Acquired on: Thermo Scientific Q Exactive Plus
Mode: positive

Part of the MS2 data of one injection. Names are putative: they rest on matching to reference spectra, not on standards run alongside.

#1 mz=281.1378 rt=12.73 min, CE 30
55.0549, 308; 57.0341, 1219 C3H5O+; 61.0289, 1061 C2H5O2+; 69.0340, 3779 C4H5O+; 81.0337, 654 C5H5O+; 83.0493, 1252 C5H7O+; 85.0285, 1212 C4H5O2+; 87.0441, 287; 91.0389, 895 C3H7O3+; 99.0440, 384; 107.0854, 4783 C8H11+; 111.0440, 1053 C6H7O2+; 119.0854, 812 C9H11+; 129.0544, 1318 C6H9O3+; 135.0802, 10000 C9H11O+; 136.0837, 384; 147.0651, 916 C6H11O4+; 281.1384, 314 C15H21O5+ (precursor)
Which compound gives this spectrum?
The ion is C15H21O5+. Confidence 1.00.
Candidates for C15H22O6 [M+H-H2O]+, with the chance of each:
- Cc1ccc(C2OC(CO)C(O)C(C(O)CO)O2)cc1C, p=27%
- Cc1ccc(C2OCC(O)C(C(O)C(O)CO)O2)cc1C, p=9%
- Cc1ccc(C2OCC(O)C(C(O)C(O)CO)O2)c(C)c1, p=7%
- other, p=57%

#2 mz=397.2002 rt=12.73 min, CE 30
69.0340, 287; 83.0493, 132; 91.0542, 154; 107.0854, 159; 111.0440, 189; 119.0854, 10000 C9H11+; 120.0888, 351; 133.0646, 273; 135.0803, 196; 171.1167, 108; 199.1116, 140; 263.1280, 111; 397.2008, 933 C24H29O5+ (precursor)
Which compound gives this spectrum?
The ion is C24H29O5+. Confidence 0.96.
Candidates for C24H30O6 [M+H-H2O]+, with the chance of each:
- Dimethyldibenzylidene sorbitol, Cc1ccc(C2OC3COC(c4ccc(C)c(C)c4)OC3C(C(O)CO)O2)cc1C, p=21%
- Cc1ccc(C)c(C2OC3COC(c4cc(C)ccc4C)OC3C(C(O)CO)O2)c1, p=7%
- other, p=72%

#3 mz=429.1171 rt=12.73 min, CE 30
149.0233, 2983 C8H5O3+; 150.0267, 101; 175.0390, 142; 177.0543, 91; 193.0494, 4790 C10H9O4+; 194.0526, 194; 219.0653, 201 C12H11O4+; 225.0546, 109; 237.0757, 1213 C12H13O5+; 269.0445, 212 C15H9O5+; 297.0393, 321 C16H9O6+; 313.0708, 294 C17H13O6+; 341.0657, 1140 C18H13O7+; 359.0759, 737 C18H15O8+; 385.0915, 3926 C20H17O8+; 386.0948, 356; 403.1026, 439 C20H19O9+; 429.1178, 10000 C22H21O9+ (precursor)
What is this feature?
Likely formula C22H20O9 ([M+H]+, ion C22H21O9+). Class: Carboxylic acids and derivatives. Confidence 0.93.
Candidates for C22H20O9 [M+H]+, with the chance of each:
- O=C1OCCOCCOC(=O)c2ccc(cc2)C(=O)OCCOC(=O)c2ccc1cc2, p=30%
- O=C1OCCOCCOC(=O)c2cccc(c2)C(=O)OCCOC(=O)c2cccc1c2, p=8%
- other, p=62%

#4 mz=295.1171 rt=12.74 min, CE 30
69.0338, 136; 79.0545, 111; 81.0336, 163; 85.0284, 240; 97.0283, 985 C5H5O2+; 99.0437, 150; 105.0699, 290; 107.0854, 367; 109.0284, 148; 123.0805, 315; 127.0388, 494 C6H7O3+; 133.0647, 10000 C9H9O+; 134.0679, 410; 145.0495, 195; 151.0754, 466 C9H11O2+; 277.1059, 223; 277.2161, 155; 295.1178, 482 C15H19O6+ (precursor)
Annotation?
The ion is C15H19O6+. Confidence 1.00.

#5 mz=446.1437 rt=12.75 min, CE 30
59.0498, 205; 69.0340, 428 C4H5O+; 107.0854, 556 C8H11+; 119.0854, 6138 C9H11+; 129.0545, 247; 135.0804, 1750 C9H11O+; 149.0233, 1549 C8H5O3+; 193.0495, 2644 C10H9O4+; 237.0757, 493 C12H13O5+; 313.0716, 215; 341.0650, 942 C18H13O7+; 359.0749, 510 C18H15O8+; 385.0917, 3262 C20H17O8+; 386.0951, 296; 403.1020, 304; 415.2123, 936; 429.1180, 10000 C22H21O9+; 430.1224, 1144
What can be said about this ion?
The ion is C22H24NO9+. Another ion of the same compound would help confirm this. Confidence 0.93.

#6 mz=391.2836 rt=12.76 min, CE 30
57.0705, 1064; 71.0859, 1727; 107.0854, 1054 C8H11+; 109.1012, 1019 C8H13+; 145.1011, 5396 C11H13+; 147.1166, 1012 C11H15+; 149.0233, 9810 C8H5O3+; 149.1324, 2172 C11H17+; 167.0337, 1586 C8H7O4+; 199.1477, 1236 C15H19+; 213.1637, 1130 C16H21+; 215.1796, 1338 C16H23+; 309.2575, 10000 C23H33+; 310.2614, 1163; 337.2528, 2839 C24H33O+; 355.2630, 9209 C24H35O2+; 373.2737, 9551 C24H37O3+; 391.2845, 1488 C24H39O4+ (precursor)
What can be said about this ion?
[M+H]+, C24H38O4, C12CCC3C(CC(=O)C4(C)C(C(C)CCC(=O)O)CCC34)C1(C)CCC(O)C2, 12-Ketolithocholic acid [level 2]. Belongs to Lipids and lipid-like molecules / Steroids and steroid derivatives.

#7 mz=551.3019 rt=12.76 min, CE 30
59.0497, 1033 C3H7O+; 81.0700, 398 C6H9+; 95.0855, 920 C7H11+; 101.0596, 712 C5H9O2+; 107.0855, 598 C8H11+; 119.0855, 634 C9H11+; 121.1011, 732 C9H13+; 135.1167, 637 C10H15+; 149.0962, 680 C10H13O+; 161.1322, 360 C12H17+; 175.1478, 555 C13H19+; 189.1635, 1021 C14H21+; 217.1587, 515 C15H21O+; 235.1694, 424 C15H23O2+; 317.2118, 440 C20H29O3+; 453.3359, 517 C30H45O3+; 471.3470, 409 C30H47O4+; 551.3033, 10000 C30H47O7S+ (precursor)
Best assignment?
Likely formula C30H46O7S ([M+H]+, ion C30H47O7S+). Class: Prenol lipids. Confidence 0.92.
Candidates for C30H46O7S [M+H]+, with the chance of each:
- CC1(C(=O)O)CCC2(C)CCC3(C)C(=CC(=O)C4C5(C)CCC(OS(=O)(=O)O)C(C)(C)C5CCC43C)C2C1 (in silico), p=19%
- other, p=81%

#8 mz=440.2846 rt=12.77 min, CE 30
57.0341, 273; 59.0498, 1812 C3H7O+; 87.0442, 10000 C4H7O2+; 88.0474, 188; 101.0597, 384; 117.0911, 159; 145.0859, 201; 163.0964, 192; 203.1278, 975 C10H19O4+; 221.1386, 184; 261.1702, 206; 299.2581, 305; 395.2633, 219; 440.2858, 907 C20H42NO9+ (precursor)
What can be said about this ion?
Best formula C20H38O9 as [M+NH4]+; not identified further.

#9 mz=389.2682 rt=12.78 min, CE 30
105.0699, 616 C8H9+; 119.0854, 657 C9H11+; 145.1012, 2109 C11H13+; 147.1169, 5234 C11H15+; 159.1169, 698 C12H15+; 161.1323, 720 C12H17+; 165.1274, 740 C11H17O+; 199.1485, 790 C15H19+; 211.1483, 718 C16H19+; 213.1638, 915 C16H21+; 307.2426, 1078 C23H31+; 325.2528, 7349 C23H33O+; 326.2561, 710; 335.2372, 1078 C24H31O+; 353.2476, 2698 C24H33O2+; 371.2582, 10000 C24H35O3+; 372.2623, 889; 389.2691, 756 C24H37O4+ (precursor)
What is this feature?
The ion is C24H37O4+. Class: Steroids and steroid derivatives. Confidence 1.00.

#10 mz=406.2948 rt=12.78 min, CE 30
84.0808, 852; 145.1013, 971 C11H13+; 147.1169, 2849 C11H15+; 159.1166, 462 C12H15+; 161.1328, 467 C12H17+; 165.1274, 563 C11H17O+; 213.1641, 473 C16H21+; 307.2418, 982 C23H31+; 325.2528, 6372 C23H33O+; 326.2562, 609; 333.3271, 437; 335.2346, 734; 353.2473, 1752 C24H33O2+; 371.2581, 10000 C24H35O3+; 372.2615, 1188; 389.2690, 5000 C24H37O4+; 389.3464, 711; 390.2736, 645
What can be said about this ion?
The ion is C24H40NO4+. Class: Steroids and steroid derivatives. Confidence 1.00.

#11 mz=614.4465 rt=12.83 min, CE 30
57.0341, 1102 C3H5O+; 59.0497, 10000 C3H7O+; 73.0288, 417 C3H5O2+; 87.0442, 640 C4H7O2+; 89.0598, 1044 C4H9O2+; 97.0647, 654 C6H9O+; 101.0597, 580 C5H9O2+; 110.0363, 424; 115.0753, 3403 C6H11O2+; 117.0909, 3577 C6H13O2+; 133.0858, 617 C6H13O3+; 149.0235, 355; 175.1328, 1605 C9H19O3+; 193.0496, 412 C10H9O4+; 233.1746, 894 C12H25O4+; 291.2161, 374; 398.0995, 344; 614.4473, 1902 C30H64NO11+ (precursor)
What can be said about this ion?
Likely formula C30H60O11 ([M+NH4]+, ion C30H64NO11+). Class: Organooxygen compounds. Confidence 0.92.
Candidates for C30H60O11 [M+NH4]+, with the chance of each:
- CC(O)COC(C)COC(C)COC(C)COC(C)COC(C)COC(C)COC(C)COC(C)COCC1CO1 (in silico), p=16%
- CC(CO)OCC(C)OCC(C)OCC(C)OCC(C)OCC(C)OCC(C)OCC(C)OCC(C)OCC1CO1 (in silico), p=6%
- other, p=78%

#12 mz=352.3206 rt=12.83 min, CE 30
55.0548, 624 C4H7+; 60.0450, 6670 C2H6NO+; 67.0547, 2175 C5H7+; 69.0703, 1142 C5H9+; 79.0546, 967 C6H7+; 81.0701, 2092 C6H9+; 83.0858, 497 C6H11+; 91.0541, 724 C7H7+; 93.0699, 1108 C7H9+; 95.0855, 2151 C7H11+; 105.0700, 538 C8H9+; 107.0858, 640 C8H11+; 109.1013, 804 C8H13+; 121.1012, 541 C9H13+; 124.0060, 456; 334.2417, 492; 334.3105, 4729 C22H40NO+; 352.3208, 10000 C22H42NO2+ (precursor)
What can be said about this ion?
The ion is C22H42NO2+. Confidence 0.99.

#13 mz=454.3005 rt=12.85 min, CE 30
59.0497, 359; 87.0441, 600 C4H7O2+; 101.0597, 10000 C5H9O2+; 102.0630, 219; 159.1016, 342; 177.1121, 178; 217.1436, 253; 282.2792, 187; 409.2809, 121; 454.3007, 795 C21H44NO9+ (precursor)
What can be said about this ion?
C21H44NO9+ fits the precursor and fragments; [M+NH4]+ of C21H40O9. Structure not assigned.

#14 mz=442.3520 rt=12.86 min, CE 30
55.0548, 230; 57.0341, 257; 59.0498, 577 C3H7O+; 60.0814, 1125 C3H10N+; 67.0548, 226; 69.0703, 364; 81.0702, 381; 83.0857, 468 C6H11+; 85.0286, 10000 C4H5O2+; 95.0854, 439 C7H11+; 97.1016, 266; 109.1009, 275; 119.0855, 453 C9H11+; 135.0805, 282; 144.1020, 443 C7H14NO2+; 145.0498, 648 C6H9O4+; 165.0910, 611 C10H13O2+; 442.3530, 9185 C25H48NO5+ (precursor)
What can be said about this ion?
acylcarnitine; CAR 18:1;O; C25H47NO5; [M+H]+. The places of the oxygens and of any double bond are not determined.

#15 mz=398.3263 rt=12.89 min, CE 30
57.0703, 206; 60.0814, 953 C3H10N+; 69.0705, 350; 71.0861, 262; 81.0701, 332; 85.0286, 10000 C4H5O2+; 86.0319, 209; 86.0966, 225; 95.0854, 242; 107.0855, 229; 119.0853, 536 C9H11+; 120.0886, 305; 121.1012, 191; 135.1164, 197; 144.1021, 252; 339.2533, 340; 381.3133, 308; 398.3256, 7930 C23H44NO4+ (precursor)
Annotation?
acylcarnitine; CAR 16:1; C23H43NO4; [M+H]+.

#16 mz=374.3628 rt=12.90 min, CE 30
57.0705, 591 C4H9+; 59.0498, 811 C3H7O+; 70.0657, 689 C4H8N+; 71.0861, 251 C5H11+; 75.1089, 176; 85.1011, 257 C6H13+; 88.0759, 923 C4H10NO+; 95.0855, 230 C7H11+; 106.0862, 264 C4H12NO2+; 114.0913, 355 C6H12NO+; 132.1020, 1552 C6H14NO2+; 141.8907, 198; 150.1127, 2264 C6H16NO3+; 254.0505, 231; 310.2632, 195; 330.3361, 481 C20H44NO2+; 356.2661, 616; 374.3629, 10000 C22H48NO3+ (precursor)
Annotation?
The ion is C22H48NO3+. Class: Organonitrogen compounds. Confidence 0.99.

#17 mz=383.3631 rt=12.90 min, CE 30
56.0502, 698 C3H6N+; 59.0498, 594 C3H7O+; 67.0548, 692 C5H7+; 68.9387, 566; 69.0705, 426 C5H9+; 81.0700, 296; 84.0810, 10000 C5H10N+; 85.0650, 883 C5H9O+; 95.0856, 430 C7H11+; 101.1075, 1224 C5H13N2+; 102.0914, 3181 C5H12NO+; 109.1015, 291; 135.1168, 305; 348.3266, 3137 C23H42NO+; 349.3314, 360; 365.3533, 8193 C23H45N2O+; 366.3550, 738; 383.3653, 4502 C23H47N2O2+ (precursor)
Best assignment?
Likely formula C23H46N2O2 ([M+H]+, ion C23H47N2O2+). Confidence 0.91.

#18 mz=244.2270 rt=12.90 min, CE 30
57.0705, 1049 C4H9+; 62.0606, 10000 C2H8NO+; 67.0548, 178 C5H7+; 68.0606, 143; 71.0861, 580 C5H11+; 81.0702, 207 C6H9+; 83.0858, 173; 85.1014, 419; 95.0855, 517 C7H11+; 109.1012, 298 C8H13+; 183.1741, 210 C12H23O+; 226.2168, 344 C14H28NO+; 227.2006, 1074 C14H27O2+; 244.2273, 1436 C14H30NO2+ (precursor)
Which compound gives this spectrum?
C14H29NO2, seen as [M+H]+. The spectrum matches N-lauroylethanolamine, CCCCCCCCCCCC(=O)NCCO (MSI level 2). Branching and double-bond position are not determined by this spectrum. Compound class: Organonitrogen compounds.

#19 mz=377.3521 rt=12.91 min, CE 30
67.0548, 787 C5H7+; 69.0705, 469 C5H9+; 71.0860, 428 C5H11+; 72.0812, 7153 C4H10N+; 79.0546, 384 C6H7+; 81.0703, 740 C6H9+; 93.0698, 754 C7H9+; 95.0857, 1001 C7H11+; 105.0703, 465 C8H9+; 107.0857, 555 C8H11+; 109.1014, 806 C8H13+; 117.9985, 417; 167.0838, 426; 360.3257, 4128 C24H42NO+; 377.3536, 10000 C24H45N2O+ (precursor)
Identity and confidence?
Likely formula C24H44N2O ([M+H]+, ion C24H45N2O+). Class: Prenol lipids. Confidence 0.97.

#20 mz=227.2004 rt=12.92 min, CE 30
57.0705, 2866 C4H9+; 69.0704, 9648 C5H9+; 71.0860, 1702 C5H11+; 81.0701, 3376 C6H9+; 83.0858, 4629 C6H11+; 85.0649, 2390 C5H9O+; 93.0699, 1732 C7H9+; 95.0854, 10000 C7H11+; 97.1012, 2416 C7H13+; 107.0854, 3638 C8H11+; 109.1012, 9224 C8H13+; 121.1011, 5889 C9H13+; 123.1167, 4023 C9H15+; 135.1167, 5078; 149.1325, 4351 C11H17+; 151.1482, 7637 C11H19+; 191.1794, 6445 C14H23+; 227.2001, 1608 C14H27O2+ (precursor)
Which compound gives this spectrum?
Likely formula C14H26O2 ([M+H]+, ion C14H27O2+). Confidence 0.95.

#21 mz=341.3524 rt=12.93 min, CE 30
57.0705, 407 C4H9+; 69.0704, 472 C5H9+; 71.0860, 367; 81.0701, 161; 83.0857, 159; 85.1014, 254; 86.0965, 9907 C5H12N+; 87.0997, 232; 95.0854, 282; 103.1229, 958 C5H15N2+; 109.1012, 158; 239.2368, 204; 256.2631, 160; 324.3260, 1713 C21H42NO+; 325.3293, 157; 341.3524, 10000 C21H45N2O+ (precursor)
What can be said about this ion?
The ion is C21H45N2O+. Class: Fatty Acyls. Confidence 1.00.

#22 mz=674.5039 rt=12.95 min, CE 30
57.0341, 818 C3H5O+; 59.0498, 10000 C3H7O+; 73.0289, 511 C3H5O2+; 87.0442, 743 C4H7O2+; 89.0598, 1227 C4H9O2+ (piece *COC(C)CO); 99.0804, 243; 101.0597, 390; 110.0363, 503; 115.0753, 454 C6H11O2+; 117.0910, 3813 C6H13O2+; 133.0858, 542 C6H13O3+; 175.1328, 1794 C9H19O3+; 193.0495, 341; 206.0574, 270; 233.1748, 930 C12H25O4+; 291.2166, 403 C15H31O5+; 657.4786, 473 C33H69O12+; 674.5056, 798 C33H72NO12+ (precursor)
Which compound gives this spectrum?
Best structure, with high confidence: PPG (11), CC(O)COC(C)COC(C)COC(C)COC(C)COC(C)COC(C)COC(C)COC(C)COC(C)COC(C)CO (C33H68O12, [M+NH4]+). Class: Organooxygen compounds. Confidence 0.91.
Candidates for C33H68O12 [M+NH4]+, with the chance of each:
- PPG (11), CC(O)COC(C)COC(C)COC(C)COC(C)COC(C)COC(C)COC(C)COC(C)COC(C)COC(C)CO, p=91%
- other, p=9%

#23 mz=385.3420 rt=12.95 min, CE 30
56.0500, 129; 84.0810, 10000 C5H10N+; 85.0285, 108; 85.0844, 205; 129.1022, 257; 130.0863, 1108 C6H12NO2+; 147.1128, 509 C6H15N2O2+; 322.3106, 478 C21H40NO+; 385.3424, 3726 C22H45N2O3+ (precursor)
Annotation?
Likely formula C22H44N2O3 ([M+H]+, ion C22H45N2O3+). Class: Carboxylic acids and derivatives. Confidence 0.99.
Candidates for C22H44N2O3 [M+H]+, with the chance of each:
- 2-amino-6-(hexadecanoylamino)hexanoic acid, CCCCCCCCCCCCCCCC(=O)NCCCCC(N)C(=O)O, p=18%
- Lys-C16:0, CCCCCCCCCCCCCCCC(=O)NC(CCCCN)C(=O)O, p=12%
- other, p=70%

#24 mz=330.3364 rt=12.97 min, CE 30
57.0705, 242 C4H9+; 70.0656, 412; 71.0860, 191 C5H11+; 85.1013, 94 C6H13+; 88.0757, 912; 98.9841, 151; 102.0913, 267; 106.0862, 627; 312.3261, 459 C20H42NO+; 330.3365, 10000 C20H44NO2+ (precursor)
Best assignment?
The ion is C20H44NO2+. Confidence 1.00.

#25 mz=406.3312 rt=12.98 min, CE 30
68.0868, 2494; 70.0659, 483 C4H8N+; 88.0758, 894 C4H10NO+; 88.0984, 401; 95.0851, 396 C7H11+; 102.0913, 918 C5H12NO+; 105.0704, 444 C8H9+; 133.0645, 2308 C9H9O+; 135.1809, 379; 169.0271, 380; 177.0912, 5898 C11H13O2+; 256.2633, 6768 C16H34NO+; 406.3319, 10000 C25H44NO3+ (precursor)
What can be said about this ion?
The ion is C25H44NO3+. Another ion of the same compound would help confirm this. Confidence 0.98.

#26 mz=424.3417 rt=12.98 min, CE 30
55.0550, 243; 57.0341, 193; 60.0814, 1310 C3H10N+; 67.0547, 208; 69.0704, 833 C5H9+; 81.0702, 414 C6H9+; 83.0858, 446 C6H11+; 85.0286, 10000 C4H5O2+; 86.0320, 147; 86.0965, 429 C5H12N+; 95.0854, 336; 97.1011, 329; 109.1013, 205; 111.1167, 156; 143.1177, 166; 144.1016, 356; 160.1447, 203; 424.3418, 8105 C25H46NO4+ (precursor)
What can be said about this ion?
The ion is C25H46NO4+. Class: Fatty Acyls. Confidence 1.00.

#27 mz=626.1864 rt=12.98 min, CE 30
59.0498, 2091 C3H7O+; 73.0288, 516 C3H5O2+; 87.0443, 498 C4H7O2+; 89.0598, 1226 C4H9O2+; 101.0597, 665 C5H9O2+; 110.0362, 547; 133.0859, 607 C6H13O3+; 149.0234, 1702 C8H5O3+; 163.0389, 5532 C9H7O3+; 193.0495, 3203 C10H9O4+; 207.0652, 10000 C11H11O4+; 208.0686, 665; 237.0758, 6021 C12H13O5+; 385.0914, 994 C20H17O8+; 399.1076, 2395 C21H19O8+; 429.1180, 3401 C22H21O9+; 577.1353, 639 C30H25O12+; 591.1493, 2140 C31H27O12+
Which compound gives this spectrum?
Likely formula C31H28O13 ([M+NH4]+, ion C31H32NO13+). Confidence 0.93.
Candidates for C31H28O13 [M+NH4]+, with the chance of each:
- COC(=O)c1ccc(C(=O)OCCOC(=O)c2ccc(C(=O)OCCOC(=O)c3ccc(C(=O)OCCO)cc3)cc2)cc1 (in silico), p=15%
- other, p=85%

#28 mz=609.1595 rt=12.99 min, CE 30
59.0497, 3240 C3H7O+; 73.0289, 623 C3H5O2+; 87.0441, 699 C4H7O2+; 89.0598, 1774 C4H9O2+; 101.0596, 1377 C5H9O2+; 110.0363, 534; 117.0909, 723 C6H13O2+; 133.0859, 984 C6H13O3+; 149.0233, 2363 C8H5O3+; 163.0388, 6655 C9H7O3+; 193.0494, 4131 C10H9O4+; 207.0651, 10000 C11H11O4+; 237.0757, 5918 C12H13O5+; 385.0912, 1019 C20H17O8+; 399.1073, 2087 C21H19O8+; 429.1177, 3145 C22H21O9+; 577.1343, 423 C30H25O12+; 591.1496, 1836 C31H27O12+
What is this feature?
Likely formula C31H28O13 ([M+H]+, ion C31H29O13+). Confidence 0.94.

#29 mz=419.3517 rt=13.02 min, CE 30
81.0701, 3354 C6H9+; 85.0649, 2070 C5H9O+; 95.0855, 3135 C7H11+; 101.0597, 1631 C5H9O2+; 107.0855, 2230 C8H11+; 109.1012, 3298 C8H13+; 121.1012, 2052 C9H13+; 135.1168, 1732 C10H15+; 147.1169, 1758 C11H15+; 149.1328, 1379 C11H17+; 161.1323, 1459 C12H17+; 175.1483, 1580 C13H19+; 201.1635, 1644 C15H21+; 255.2106, 2607; 283.2414, 1445; 365.3212, 1466 C27H41+; 383.3309, 10000 C27H43O+; 401.3416, 4897 C27H45O2+
What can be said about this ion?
The ion is C27H47O3+. Class: Steroids and steroid derivatives. Confidence 1.00.
